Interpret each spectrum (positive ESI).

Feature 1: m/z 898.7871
• 81.0699 = 0.17 (C6H9+)
• 95.0857 = 0.15 (C7H11+)
• 121.1012 = 0.17 (C9H13+)
• 123.1172 = 0.13 (C9H15+)
• 339.2906 = 0.32 (C21H39O3+)
• 573.4850 = 0.13
• 575.5035 = 1.00 (C37H67O4+)
• 577.5186 = 0.42 (C37H69O4+)
• 599.5061 = 0.15 (C39H67O4+)
• 627.5347 = 0.18 (C41H71O4+)
Assignment: Level 3: TG 54:5 | C57H100O6 | [M+NH4]+. Only the total of carbons and double bonds is known.

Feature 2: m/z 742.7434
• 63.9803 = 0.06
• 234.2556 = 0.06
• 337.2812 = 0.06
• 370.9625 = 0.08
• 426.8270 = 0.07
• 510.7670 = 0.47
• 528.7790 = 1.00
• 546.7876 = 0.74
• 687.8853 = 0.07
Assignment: Not annotated.

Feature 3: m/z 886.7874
• 74.0963 = 0.74
• 87.9180 = 0.45
• 90.1057 = 0.49
• 497.3659 = 0.58
• 587.5065 = 0.80 (C38H67O4+)
• 589.5186 = 0.96 (C38H69O4+)
• 601.5214 = 1.00 (C39H69O4+)
• 824.6400 = 0.62
• 849.0289 = 0.63
Assignment: Ion formula C56H104NO6+; adduct and structure open. Likely class: Glycerolipids.

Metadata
Organism: Homo sapiens
Instrument: Thermo Q Exactive Orbitrap
Extract: butanol-methanol (1:1)
Strain: LNCaP AI
Method: positive polarity, reversed-phase C18
Material: LNCaP AI cells
Sample: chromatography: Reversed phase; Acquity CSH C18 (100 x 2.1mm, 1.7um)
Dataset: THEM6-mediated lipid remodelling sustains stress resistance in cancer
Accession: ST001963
